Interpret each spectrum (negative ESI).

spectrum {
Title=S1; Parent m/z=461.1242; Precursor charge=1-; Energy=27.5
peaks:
78.9577(9)
152.9948(13)
179.0704(20)
211.0394(8) C13H7O3-
223.0397(6)
239.0346(26)
267.0297(36)
268.0373(16) C15H8O5-•
282.0533(100) C16H10O5-•
283.0601(32)
}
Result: Ion C26H21O8-, likely [M-H]- of C26H22O8; structure open. Likely class: Isoflavonoids. Estimated probability 1.00.
Chance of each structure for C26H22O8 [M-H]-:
COc1ccc(-c2coc3c4c(ccc3c2=O)OC(c2ccc(O)c(OC)c2)C(CO)O4)cc1 0.49
none of these 0.51

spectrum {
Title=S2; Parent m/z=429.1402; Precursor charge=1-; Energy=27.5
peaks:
59.0126(20)
85.0283(3)
122.0363(22)
137.0234(4)
154.0263(4)
163.0756(100) C10H11O2-
164.0790(6)
207.0658(9) C11H11O4-
225.0765(3)
325.1291(10) C16H21O7- (C3H4O4 lost)
}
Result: Ion C19H25O11-, likely [M-H]- of C19H26O11; structure open. Estimated probability 0.99.

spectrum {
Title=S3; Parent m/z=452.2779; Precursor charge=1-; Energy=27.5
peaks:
78.9578(7)
140.0108(1)
152.9944(1)
196.0376(1)
214.0481(2)
255.2326(100) C16H31O2- (C5H12NO5P lost)
256.2358(8)
393.1964(3)
452.2786(6) C21H43NO7P- precursor
}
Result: Fragments are those of a lysophosphatidylethanolamine. Mass fits LPE 16:0, C21H44NO7P, as [M-H]-.

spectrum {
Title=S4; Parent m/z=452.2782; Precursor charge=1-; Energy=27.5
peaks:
78.9578(30)
96.9683(1)
140.0108(6)
152.9949(3)
171.0053(2)
196.0374(10) C5H11NO5P-
214.0479(2)
255.2327(100) C16H31O2- (C5H12NO5P lost)
256.2362(9)
452.2782(26) C21H43NO7P- precursor
}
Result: Level 3: LPE 16:0 | C21H44NO7P | [M-H]-.

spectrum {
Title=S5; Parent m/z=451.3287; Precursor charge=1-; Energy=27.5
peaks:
81.0333(10) C3H3N3-•
83.0489(27)
125.0708(3)
141.0183(5) C4H3N3O3-•
207.1495(4) C12H19N2O-
224.1766(5) C12H22N3O-
225.1603(11) C12H21N2O2-
333.2294(4) C18H29N4O2- (C6H14O2 lost)
433.3185(6) C24H41N4O3- (H2O lost)
451.3289(100) C24H43N4O4- precursor
}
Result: Ion formula C24H43N4O4-; adduct and structure open. Likely class: Lactams. Estimated probability 0.98.

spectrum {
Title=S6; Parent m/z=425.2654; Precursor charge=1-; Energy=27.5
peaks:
67.0537(2)
71.0489(13)
78.9576(1)
114.0915(2)
130.0864(16) C6H12NO2-
152.9949(3)
186.1496(8) C10H20NO2-
212.1292(2)
230.1393(100) C11H20NO4- (C11H17NO2 lost)
231.1427(6)
}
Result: Ion C22H37N2O6-, likely [M-H]- of C22H38N2O6; structure open. Likely class: Peptidomimetics. Estimated probability 0.95.
Chance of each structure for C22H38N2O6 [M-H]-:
Angolide, CCC(C)C1N=C(O)C(C(C)C)OC(=O)C(C(C)CC)N=C(O)C(C(C)C)OC1=O 0.34
CC(C)CC1NC(=O)C(C(C)C)OC(=O)C(CC(C)C)NC(=O)C(C(C)C)OC1=O (in silico) 0.06
CC(C)C1OC(=O)C(C(C)C)N(C)C(=O)C(C(C)C)OC(=O)C(C(C)C)N(C)C1=O 0.06
none of these 0.54

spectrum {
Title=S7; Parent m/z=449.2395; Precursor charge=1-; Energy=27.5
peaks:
59.0125(35)
71.0126(9)
89.0232(6)
101.0232(8)
125.0235(7) C6H5O3-
183.1384(14) C11H19O2-
195.1384(12) C12H19O2-
213.1491(100) C12H21O3-
214.1524(7)
253.0926(19) C9H17O8- (C12H20O2 lost)
}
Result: Ion formula C21H37O10-; adduct and structure open. Likely class: Glycerolipids. Estimated probability 0.93.

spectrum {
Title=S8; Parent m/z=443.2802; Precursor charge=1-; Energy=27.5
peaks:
125.0596(5)
151.0394(8) C8H7O3-
180.0423(8)
217.0861(3)
221.0815(6) C12H13O4-
235.0972(88) C13H15O4-
236.1044(27)
247.0973(5) C14H15O4- (C13H24O lost)
249.1126(5) C14H17O4- (C13H22O lost)
443.2799(100) C27H39O5- precursor
}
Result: Ion C27H39O5-, likely [M-H]- of C27H40O5; structure open. Estimated probability 0.99.
Chance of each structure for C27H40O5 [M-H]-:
CCC(C)C(=O)C1=C(O)C(C)=C2OC(C(C)(O)CCC=C(C)C)CC2(CC=C(C)C)C1=O 0.07
C=C(C)C1CCC(C)(O)C1CC1=C(O)C(C)(CC=C(C)C)C(=O)C(C(=O)C(C)CC)=C1O 0.04
none of these 0.89

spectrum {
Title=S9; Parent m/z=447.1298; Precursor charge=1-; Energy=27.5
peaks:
59.0125(19)
88.9868(44)
169.0137(19) C7H5O5-
254.0218(100)
269.0455(43) C15H9O5- (C7H14O5 lost)
270.0530(40) C15H10O5-•
284.0689(73) C16H12O5-•
285.0765(50) C16H13O5- (C6H10O5 lost)
432.1064(22) C21H20O10-•
447.1304(47) C22H23O10- precursor
}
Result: Ion C22H23O10-, likely [M-H]- of C22H24O10; structure open. Estimated probability 1.00.

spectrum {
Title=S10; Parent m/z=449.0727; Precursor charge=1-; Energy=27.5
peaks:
107.0127(7)
151.0027(33)
178.9978(15)
203.0347(6) C11H7O4-
231.0295(7) C12H7O5-
259.0250(7) C13H7O6- (C7H10O6 lost)
259.0604(5) C14H11O5- (C6H6O7 lost)
287.0197(100)
288.0228(7)
449.0716(56) C20H17O12- precursor
}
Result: Ion C20H17O12-, likely [M-H]- of C20H18O12; structure open. Estimated probability 0.98.

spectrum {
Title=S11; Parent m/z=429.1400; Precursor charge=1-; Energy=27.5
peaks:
59.0125(26)
122.0363(18)
137.0233(4)
163.0756(100) C10H11O2-
164.0790(5)
165.0547(5)
207.0658(7) C11H11O4-
225.0768(6) C11H13O5-
325.1292(12) C16H21O7- (C3H4O4 lost)
429.1415(4) C19H25O11- precursor
}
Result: Ion C19H25O11-, likely [M-H]- of C19H26O11; structure open. Estimated probability 0.99.

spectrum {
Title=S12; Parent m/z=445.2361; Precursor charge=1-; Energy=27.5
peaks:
59.0125(1)
71.0653(1)
78.9577(6)
110.9841(4)
167.0111(2)
185.0214(5) C4H10O6P-
277.2172(100) C18H29O2- (C4H9O5P lost)
278.2206(10)
445.2349(4) C22H38O7P- precursor
}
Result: Ion C22H38O7P-, likely [M-H]- of C22H39O7P; structure open. Likely class: Glycerophospholipids. Estimated probability 0.98.
Chance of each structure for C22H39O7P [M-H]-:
CCC=CCC=CCC=CCCCCCCCC(=O)OCC(O)COP(=O)(O)OC (in silico) 0.13
CCC=CCC=CCC=CCCCCCCCC(=O)OC(CO)COP(=O)(O)OC (in silico) 0.04
none of these 0.83

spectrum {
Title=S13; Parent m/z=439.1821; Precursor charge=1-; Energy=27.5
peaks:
59.0125(71)
71.0125(38)
101.0232(44)
150.0314(43) C8H6O3-•
165.0185(25) C8H5O4-
165.0549(53) C9H9O3-
180.0420(24) C9H8O4-•
195.0657(100) C10H11O4-
235.1185(40) C10H19O6-
397.1714(45) C16H29O11- (C2H2O lost)
}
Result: Ion C18H31O12-, likely [M-H]- of C18H32O12; structure open. Estimated probability 0.98.

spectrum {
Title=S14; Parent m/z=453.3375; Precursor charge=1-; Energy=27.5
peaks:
78.0468(1) C6H6-•
82.0863(1)
222.9327(1)
279.2328(5) C18H31O2- (C12H14O lost)
319.9366(1)
357.3258(1)
407.3331(2) C29H43O- (CH2O2 lost)
453.3374(100) C30H45O3- precursor
}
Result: Ion formula C30H45O3-; adduct and structure open. Estimated probability 0.99.

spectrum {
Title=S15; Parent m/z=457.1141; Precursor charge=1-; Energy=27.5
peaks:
93.0333(9)
143.0493(20) C10H7O-
165.0185(7) C8H5O4-
215.0344(7) C12H7O4-
309.0766(33) C18H13O5- (C5H8O5 lost)
337.0716(100) C19H13O6- (C4H8O4 lost)
338.0752(11)
349.0714(10) C20H13O6- (C3H8O4 lost)
367.0822(28) C20H15O7- (C3H6O3 lost)
457.1139(53) C23H21O10- precursor
}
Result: Ion C23H21O10-, likely [M-H]- of C23H22O10; structure open. Estimated probability 0.99.

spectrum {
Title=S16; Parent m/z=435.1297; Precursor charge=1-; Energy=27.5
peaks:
59.0125(9)
81.0333(8)
123.0441(12)
125.0234(17)
137.0597(10)
167.0340(37)
209.0448(12) C10H9O5-
315.0874(100) C17H15O6- (C4H8O4 lost)
316.0903(9)
345.0979(23) C18H17O7- (C3H6O3 lost)
}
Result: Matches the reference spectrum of Nothofagin. Formula C21H24O10, ion [M-H]-, structure O=C(CCc1ccc(O)cc1)c1c(O)cc(O)c(C2OC(CO)C(O)C(O)C2O)c1O. Compound class: Linear 1,3-diarylpropanoids.

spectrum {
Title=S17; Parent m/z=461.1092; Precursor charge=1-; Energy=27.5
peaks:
59.0125(6)
270.0168(19)
285.0404(48) C15H9O6- (C7H12O5 lost)
299.0194(14)
313.0354(62) C16H9O7- (C6H12O4 lost)
314.0423(21)
328.0588(25) C17H12O7-•
329.0665(100) C17H13O7- (C5H8O4 lost)
330.0700(8)
461.1093(18) C22H21O11- precursor
}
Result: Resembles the [M-H]- spectrum of 5,8-dihydroxy-6-methoxyflavone 7-O-D-xylopyranoside (COc1c(OC2OCC(O)C(O)C2O)c(O)c2oc(-c3ccccc3)cc(=O)c2c1O, m/z 431.0984); the precursor differs by +CH2O. Likely C22H22O11, observed as [M-H]-. The scaffold is a hypothesis. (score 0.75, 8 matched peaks).

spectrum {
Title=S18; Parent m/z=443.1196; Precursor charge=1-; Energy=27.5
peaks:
59.0126(27)
71.0125(5)
73.0283(15)
89.0232(19)
122.0364(11) C7H6O2-•
131.0341(10) C5H7O4-
134.0364(10)
149.0447(100) C5H9O5-
163.0757(40) C10H11O2-
311.1142(4) C15H19O7- (C4H4O5 lost)
}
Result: Ion formula C19H23O12-; adduct and structure open. Estimated probability 0.98.

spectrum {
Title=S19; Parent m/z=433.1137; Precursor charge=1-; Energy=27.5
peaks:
59.0125(23)
119.0491(38)
125.0233(13)
151.0026(11)
165.0185(10) C8H5O4-
193.0134(24) C9H5O5-
313.0716(100) C17H13O6- (C4H8O4 lost)
314.0748(9)
343.0820(27) C18H15O7- (C3H6O3 lost)
433.1154(11) C21H21O10- precursor
}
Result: [M-H]-, C21H22O10, O=C1CC(c2ccc(O)cc2)Oc2cc(O)c(C3OC(CO)C(O)C(O)C3O)c(O)c21, Hemiphloin [level 2]. Compound class: Flavonoids.

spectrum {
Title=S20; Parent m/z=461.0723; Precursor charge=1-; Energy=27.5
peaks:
59.0125(6)
71.0125(8)
85.0282(9)
99.0076(4)
113.0233(13)
187.0393(5) C11H7O3-
229.0500(12) C13H9O4-
257.0452(7) C14H9O5-
285.0403(100) C15H9O6- (C6H8O6 lost)
286.0439(6)
}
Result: [M-H]-, C21H18O12, c1c(O)cc(O)c2c(=O)c(OC3OC(C(=O)O)C(O)C(O)C3O)c(-c3ccc(O)cc3)oc12, Kaempferol 3-glucuronide [level 2] A positional isomer or stereoisomer could give the same spectrum. Belongs to Phenylpropanoids and polyketides / Flavonoids.

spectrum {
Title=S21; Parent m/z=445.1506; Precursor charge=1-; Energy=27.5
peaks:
59.0125(14)
71.0126(5)
88.0391(3)
89.0232(3)
181.0654(2)
209.1174(3)
225.0553(45) C14H9O3-
226.0616(9)
241.0867(100) C15H13O3-
242.0900(8)
}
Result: Ion C23H25O9-, likely [M-H]- of C23H26O9; structure open. Likely class: Stilbenes. Estimated probability 0.98.

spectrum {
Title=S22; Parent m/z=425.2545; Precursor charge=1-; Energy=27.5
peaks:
59.0124(3)
73.0283(3)
131.0341(3)
171.1017(4)
195.1382(7) C12H19O2-
223.1337(8) C13H19O3-
256.1324(2)
275.2019(11) C18H27O2- (C5H10O5 lost)
293.2122(100) C18H29O3- (C5H8O4 lost)
294.2159(10)
}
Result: Ion formula C23H37O7-; adduct and structure open. Estimated probability 0.97.

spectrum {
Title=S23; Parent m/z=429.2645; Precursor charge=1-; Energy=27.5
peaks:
111.0442(4) C6H7O2-
151.0392(6) C8H7O3-
203.0705(4) C12H11O3-
207.0659(6) C11H11O4-
208.0735(6)
221.0814(73) C12H13O4-
222.0885(14)
233.0813(10) C13H13O4- (C13H24O lost)
235.0972(9) C13H15O4- (C13H22O lost)
429.2644(100) C26H37O5- precursor
}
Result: Ion C26H37O5-, likely [M-H]- of C26H38O5; structure open. Estimated probability 0.97.
Chance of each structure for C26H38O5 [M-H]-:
C=C(C)C1CCC(C)(O)C1CC1=C(O)C(C)(CC=C(C)C)C(=O)C(C(=O)C(C)C)=C1O 0.18
CC(C)=CCC1(C)C(=O)C(C(=O)C(C)C)=C(O)C2=C1OC(C)(C)C1CCC(C)(O)C1C2 0.12
C=C(C)C1CCC(C)(O)C(C2=C(O)C(C)(CC=C(C)C)C(=O)C(C(=O)C(C)C)=C2O)C1 0.08
C=C(C)C1CC(CC2=C(O)C(C)(CC=C(C)C)C(=O)C(C(=O)C(C)C)=C2O)C(C)(O)C1 0.04
none of these 0.58

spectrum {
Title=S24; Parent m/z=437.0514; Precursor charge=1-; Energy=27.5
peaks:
227.0347(14) C13H7O4-
291.0661(11) C18H11O4- (C4H2O6 lost)
319.0603(15)
335.0545(14)
337.0712(19) C19H13O6- (C3O4 lost)
347.0568(12) C20H11O6- (C2H2O4 lost)
365.0666(100) C20H13O7- (C2O3 lost)
393.0615(65) C21H13O8- (CO2 lost)
409.0572(20) C21H13O9- (CO lost)
437.0506(58) C22H13O10- precursor
}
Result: Ion C22H13O10-, likely [M-H]- of C22H14O10; structure open. Estimated probability 0.99.

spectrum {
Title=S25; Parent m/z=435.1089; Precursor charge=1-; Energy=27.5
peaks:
59.0134(13) C2H3O2-
109.0284(17)
123.0441(12)
151.0393(15) C8H7O3-
177.0186(22) C9H5O4-
189.0187(28)
217.0137(19)
341.0666(100) C18H13O7- (C6H6O lost)
342.0699(11)
435.1078(15) C24H19O8- precursor
}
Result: Ion C24H19O8-, likely [M-H]- of C24H20O8; structure open. Likely class: Flavonoids. Estimated probability 0.99.
Chance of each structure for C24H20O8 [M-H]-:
O=C1CC(c2ccc(O)cc2)c2c(O)cc3c(c2O1)CC(O)C(c1ccc(O)c(O)c1)O3 (in silico) 0.09
O=C1CC(c2ccc(O)cc2)c2c(cc(O)c3c2OC(c2ccc(O)c(O)c2)C(O)C3)O1 0.08
none of these 0.83

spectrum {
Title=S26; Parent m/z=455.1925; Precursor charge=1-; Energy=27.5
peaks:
125.0234(21)
151.0756(14) C9H11O2-
167.0345(14) C8H7O4-
195.0658(34) C10H11O4-
237.0766(100) C12H13O5-
249.1129(13) C14H17O4-
267.0876(28) C13H15O6- (C9H16O4 lost)
291.1237(18) C16H19O5- (C6H12O5 lost)
335.1501(65) C18H23O6- (C4H8O4 lost)
365.1606(38) C19H25O7- (C3H6O3 lost)
}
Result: Ion C22H31O10-, likely [M-H]- of C22H32O10; structure open. Estimated probability 0.99.

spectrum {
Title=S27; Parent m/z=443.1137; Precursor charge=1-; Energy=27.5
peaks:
195.0445(17) C13H7O2-
211.0394(14) C13H7O3-
239.0348(48)
254.0583(24) C15H10O4-•
267.0298(15)
268.0375(18) C15H8O5-•
282.0534(100) C16H10O5-•
283.0605(38) C16H11O5- (C10H8O2 lost)
307.0613(6) C18H11O5- (C8H8O2 lost)
443.1128(11) C26H19O7- precursor
}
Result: Ion C26H19O7-, likely [M-H]- of C26H20O7; structure open. Likely class: Isoflavonoids. Estimated probability 0.95.

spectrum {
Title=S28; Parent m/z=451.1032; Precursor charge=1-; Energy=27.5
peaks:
109.0284(27)
123.0442(11)
161.0236(9) C9H5O3-
177.0186(24) C9H5O4-
189.0187(30)
190.0262(10)
217.0137(18)
281.0455(9) C16H9O5- (C8H10O4 lost)
341.0666(100) C18H13O7- (C6H6O2 lost)
451.1026(11) C24H19O9- precursor
}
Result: Ion formula C24H19O9-; adduct and structure open. Likely class: Flavonoids. Estimated probability 1.00.

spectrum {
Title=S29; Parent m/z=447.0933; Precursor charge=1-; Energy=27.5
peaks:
59.0125(52)
71.0126(5)
89.0232(6)
227.0345(75) C13H7O4-
228.0378(5)
255.0297(100)
256.0359(13)
284.0327(81) C15H8O6-•
285.0398(28) C15H9O6- (C6H10O5 lost)
447.0930(85) C21H19O11- precursor
}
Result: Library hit: Kaempferol-3-O-glucoside; C21H20O11; [M-H]-; c12cc(O)cc(O)c1c(=O)c(OC1OC(CO)C(O)C(O)C1O)c(-c1ccc(O)cc1)o2. A positional isomer or stereoisomer could give the same spectrum. Compound class: Phenylpropanoids and polyketides > Flavonoids. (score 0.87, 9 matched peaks).

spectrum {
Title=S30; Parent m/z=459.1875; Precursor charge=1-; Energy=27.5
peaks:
59.0125(15)
71.0126(22)
73.0282(11)
85.0282(10)
89.0232(8)
101.0232(20)
113.0233(7)
165.0913(54) C10H13O2-
327.1449(40) C16H23O7- (C5H8O4 lost)
459.1873(100) C21H31O11- precursor
}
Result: 4-(4-Hydroxyphenyl)-2-butanyl 6-O-[(4xi)-alpha-L-threo-pentofuranosyl]-beta-D-glucopyranoside, C21H32O11, [M-H]-, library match (level 2). SMILES OC1C(CO)OC(OCC2OC(OC(C)CCc3ccc(O)cc3)C(O)C(O)C2O)C1O The spectrum does not separate it from CC(CCc1ccc(O)cc1)OC1OC(COC2OCC(O)(CO)C2O)C(O)C(O)C1O. (Fatty Acyls).

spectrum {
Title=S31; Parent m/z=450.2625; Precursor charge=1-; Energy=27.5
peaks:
59.0125(1)
78.9578(23)
140.0108(5)
152.9950(4)
196.0373(11) C5H11NO5P-
214.0484(2)
253.2171(100) C16H29O2- (C5H12NO5P lost)
254.2208(8)
391.1952(1)
450.2619(20) C21H41NO7P- precursor
}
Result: Level 3: LPE 16:1 | C21H42NO7P | [M-H]-. The chain is known only by its carbons and double bonds.

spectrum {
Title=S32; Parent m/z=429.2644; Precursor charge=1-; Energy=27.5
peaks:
59.0126(12)
208.0733(12) C11H12O4-•
219.0659(9) C12H11O4-
221.0815(47) C12H13O4-
233.0818(10) C13H13O4- (C13H24O lost)
234.0888(11)
289.1448(14) C17H21O4- (C9H16O lost)
303.1593(9)
360.1938(10) C21H28O5-•
429.2644(100) C26H37O5- precursor
}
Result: Ion C26H37O5-, likely [M-H]- of C26H38O5; structure open. Estimated probability 0.98.

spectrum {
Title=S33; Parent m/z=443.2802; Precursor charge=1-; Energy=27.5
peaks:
222.0893(10) C12H14O4-•
233.0810(9)
235.0972(32) C13H15O4-
247.0968(8) C14H15O4- (C13H24O lost)
248.1047(9) C14H16O4-•
303.1596(11) C18H23O4- (C9H16O lost)
317.1750(8)
374.2111(9) C22H30O5-•
399.2894(5)
443.2802(100) C27H39O5- precursor
}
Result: Ion C27H39O5-, likely [M-H]- of C27H40O5; structure open. Estimated probability 1.00.

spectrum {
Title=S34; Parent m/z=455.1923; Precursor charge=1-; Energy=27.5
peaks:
59.0125(56)
125.0236(20) C6H5O3-
151.0757(13) C9H11O2-
167.0343(16) C8H7O4-
195.0657(39) C10H11O4-
237.0765(100) C12H13O5-
267.0874(33) C13H15O6- (C9H16O4 lost)
291.1237(21) C16H19O5- (C6H12O5 lost)
335.1501(70) C18H23O6- (C4H8O4 lost)
365.1601(38) C19H25O7- (C3H6O3 lost)
}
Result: Ion C22H31O10-, likely [M-H]- of C22H32O10; structure open. Estimated probability 0.99.

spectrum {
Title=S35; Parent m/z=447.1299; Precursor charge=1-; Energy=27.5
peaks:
59.0125(35)
88.9868(45)
169.0134(43) C7H5O5-
211.1334(90)
254.0219(100)
269.0454(49) C15H9O5- (C7H14O5 lost)
270.0532(35) C15H10O5-•
284.0689(75) C16H12O5-•
285.0764(52) C16H13O5- (C6H10O5 lost)
447.1311(93) C22H23O10- precursor
}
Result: Ion C22H23O10-, likely [M-H]- of C22H24O10; structure open. Estimated probability 1.00.

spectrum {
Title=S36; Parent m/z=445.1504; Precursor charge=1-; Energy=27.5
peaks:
132.0205(4)
224.0475(5)
225.0551(9) C14H9O3-
239.0346(6)
240.0427(3)
241.0867(19) C15H13O3-
267.0298(16)
268.0375(45) C15H8O5-•
283.0611(100) C16H11O5- (C7H14O4 lost)
284.0645(9)
}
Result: Ion formula C23H25O9-; adduct and structure open. Estimated probability 0.92.

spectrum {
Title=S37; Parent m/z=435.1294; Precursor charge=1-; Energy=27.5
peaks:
59.0125(11)
81.0333(12)
93.0334(7)
119.0492(11)
123.0441(32)
125.0233(14)
167.0341(76) C8H7O4-
179.0343(8) C9H7O4-
273.0768(100) C15H13O5- (C6H10O5 lost)
274.0803(7)
}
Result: C21H24O10, seen as [M-H]-. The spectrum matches Phloridzin, O=C(CCc1ccc(O)cc1)c1c(O)cc(O)cc1OC1OC(CO)C(O)C(O)C1O (MSI level 2). A positional isomer or stereoisomer could give the same spectrum. (Phenylpropanoids and polyketides / Flavonoids).

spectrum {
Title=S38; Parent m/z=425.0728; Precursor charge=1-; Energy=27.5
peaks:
59.0125(6)
161.0236(13) C9H5O3-
189.0189(12)
190.0264(19) C10H6O4-•
191.0343(44) C10H7O4-
217.0134(8)
219.0294(72) C11H7O5-
263.0197(26) C12H7O7- (C6H10O5 lost)
305.0306(8) C14H9O8- (C4H8O4 lost)
425.0724(100) C18H17O12- precursor
}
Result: Ion C18H17O12-, likely [M-H]- of C18H18O12; structure open. Estimated probability 0.94.
Chance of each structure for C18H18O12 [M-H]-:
O=C(O)c1cc(O)c(=O)c2c(O)c(O)c(OC3OC(CO)C(O)C(O)C3O)cc2c1 0.15
O=C(O)CC(=O)OCC1OC(Oc2cc3ccc(=O)oc3cc2O)C(O)C(O)C1O 0.05
none of these 0.80

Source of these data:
Source given for the study: Indigofera bungeana
Instrument: Q Exactive
Title: Reference metabolome of Indigofera bungeana, several tissues, redundant spectra removed
